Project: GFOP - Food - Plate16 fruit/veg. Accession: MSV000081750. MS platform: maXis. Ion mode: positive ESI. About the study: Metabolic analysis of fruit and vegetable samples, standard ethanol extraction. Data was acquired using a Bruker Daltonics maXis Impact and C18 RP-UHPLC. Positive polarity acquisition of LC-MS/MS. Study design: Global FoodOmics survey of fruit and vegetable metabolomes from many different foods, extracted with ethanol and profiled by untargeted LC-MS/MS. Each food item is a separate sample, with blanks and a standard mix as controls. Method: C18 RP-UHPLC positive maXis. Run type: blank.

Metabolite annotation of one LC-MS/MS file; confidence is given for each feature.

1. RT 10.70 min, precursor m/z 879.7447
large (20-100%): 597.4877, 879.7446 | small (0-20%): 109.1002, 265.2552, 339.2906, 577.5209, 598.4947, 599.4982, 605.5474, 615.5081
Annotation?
Ion C57H99O6+, likely [M+H]+ of C57H98O6; structure open. Class: Glycerolipids. Estimated probability 1.00.
Peaks: m/z 109.1002 C8H13+; m/z 339.2906 C21H39O3+; m/z 577.5209 C37H69O4+; m/z 597.4877 C39H65O4+; m/z 598.4947 C39H66O4+•; m/z 605.5474 C39H73O4+; m/z 879.7446 C57H99O6+ precursor

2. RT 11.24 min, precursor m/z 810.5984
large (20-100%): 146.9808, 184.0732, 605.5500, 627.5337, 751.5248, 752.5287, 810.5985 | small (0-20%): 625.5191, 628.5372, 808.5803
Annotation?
Ion formula C44H86NNaO8P+; adduct and structure open. Class: Glycerophospholipids. Estimated probability 0.95.
Peaks: m/z 146.9808 C2H5NaO4P+; m/z 751.5248 C41H77NaO8P+ (C3H9N lost); m/z 810.5985 C44H86NNaO8P+ precursor

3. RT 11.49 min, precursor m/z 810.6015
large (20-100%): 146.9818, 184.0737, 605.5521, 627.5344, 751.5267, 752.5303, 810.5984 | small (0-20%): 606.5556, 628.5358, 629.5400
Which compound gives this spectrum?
Ion formula C44H86NNaO8P+; adduct and structure open. Class: Glycerophospholipids. Estimated probability 0.94.
Peaks: m/z 146.9818 C2H5NaO4P+; m/z 751.5267 C41H77NaO8P+ (C3H9N lost); m/z 810.5984 C44H86NNaO8P+ precursor

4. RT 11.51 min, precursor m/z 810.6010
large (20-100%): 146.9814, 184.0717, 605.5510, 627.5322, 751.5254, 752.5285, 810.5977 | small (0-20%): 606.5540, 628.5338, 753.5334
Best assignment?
Ion formula C44H86NNaO8P+; adduct and structure open. Class: Glycerophospholipids. Estimated probability 0.94.
Peaks: m/z 146.9814 C2H5NaO4P+; m/z 605.5510 C39H73O4+; m/z 751.5254 C41H77NaO8P+ (C3H9N lost); m/z 810.5977 C44H86NNaO8P+ precursor

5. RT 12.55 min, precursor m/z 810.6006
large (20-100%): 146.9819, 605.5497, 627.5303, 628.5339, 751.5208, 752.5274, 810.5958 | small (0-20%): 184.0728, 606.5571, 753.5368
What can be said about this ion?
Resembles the [M+Na]+ spectrum of PC 34:1 (m/z 782.5670); the precursor differs by +C2H4. That gives C44H86NO8P ([M+Na]+). Probably C2H4 more (chain two carbons longer, or two methyls); the site is not known.
Peaks: m/z 146.9819 C2H5NaO4P+; m/z 627.5303 C39H72NaO4+ (C5H14NO4P lost); m/z 810.5958 C44H86NNaO8P+ precursor

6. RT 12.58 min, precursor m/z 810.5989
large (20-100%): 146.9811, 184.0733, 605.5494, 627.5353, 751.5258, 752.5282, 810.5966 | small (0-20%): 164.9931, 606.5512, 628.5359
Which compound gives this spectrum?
Ion formula C44H86NNaO8P+; adduct and structure open. Class: Glycerophospholipids. Estimated probability 0.94.
Peaks: m/z 146.9811 C2H5NaO4P+; m/z 164.9931 C2H7NaO5P+; m/z 751.5258 C41H77NaO8P+ (C3H9N lost); m/z 810.5966 C44H86NNaO8P+ precursor

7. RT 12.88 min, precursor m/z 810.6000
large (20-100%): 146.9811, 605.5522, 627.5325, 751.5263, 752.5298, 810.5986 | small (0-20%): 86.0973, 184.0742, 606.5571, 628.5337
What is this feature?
Ion formula C44H86NNaO8P+; adduct and structure open. Class: Glycerophospholipids. Estimated probability 0.94.
Peaks: m/z 86.0973 C5H12N+; m/z 146.9811 C2H5NaO4P+; m/z 751.5263 C41H77NaO8P+ (C3H9N lost); m/z 810.5986 C44H86NNaO8P+ precursor

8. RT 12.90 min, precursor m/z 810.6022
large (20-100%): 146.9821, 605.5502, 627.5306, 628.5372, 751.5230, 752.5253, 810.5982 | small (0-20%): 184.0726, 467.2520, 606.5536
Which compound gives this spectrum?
Ion formula C44H86NNaO8P+; adduct and structure open. Class: Glycerophospholipids. Estimated probability 0.94.
Peaks: m/z 146.9821 C2H5NaO4P+; m/z 467.2520 C23H41NaO6P+; m/z 627.5306 C39H72NaO4+ (C5H14NO4P lost); m/z 628.5372 C35H76NNaO4P+ (C9H10O4 lost); m/z 751.5230 C41H77NaO8P+ (C3H9N lost); m/z 810.5982 C44H86NNaO8P+ precursor

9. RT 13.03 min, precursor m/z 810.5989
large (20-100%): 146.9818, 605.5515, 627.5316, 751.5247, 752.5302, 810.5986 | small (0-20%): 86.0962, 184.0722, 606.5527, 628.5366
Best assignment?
Ion formula C44H86NNaO8P+; adduct and structure open. Class: Glycerophospholipids. Estimated probability 0.94.
Peaks: m/z 86.0962 C5H12N+; m/z 146.9818 C2H5NaO4P+; m/z 605.5515 C39H73O4+; m/z 751.5247 C41H77NaO8P+ (C3H9N lost); m/z 810.5986 C44H86NNaO8P+ precursor

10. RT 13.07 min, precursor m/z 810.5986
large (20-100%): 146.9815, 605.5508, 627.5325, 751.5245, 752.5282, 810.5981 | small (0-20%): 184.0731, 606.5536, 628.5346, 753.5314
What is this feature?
Ion formula C44H86NNaO8P+; adduct and structure open. Class: Glycerophospholipids. Estimated probability 0.94.
Peaks: m/z 146.9815 C2H5NaO4P+; m/z 751.5245 C41H77NaO8P+ (C3H9N lost); m/z 810.5981 C44H86NNaO8P+ precursor

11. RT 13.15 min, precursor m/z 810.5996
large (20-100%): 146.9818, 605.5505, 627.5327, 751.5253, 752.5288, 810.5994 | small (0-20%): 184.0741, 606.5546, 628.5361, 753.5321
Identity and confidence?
Ion formula C44H86NNaO8P+; adduct and structure open. Class: Glycerophospholipids. Estimated probability 0.94.
Peaks: m/z 146.9818 C2H5NaO4P+; m/z 751.5253 C41H77NaO8P+ (C3H9N lost); m/z 810.5994 C44H86NNaO8P+ precursor
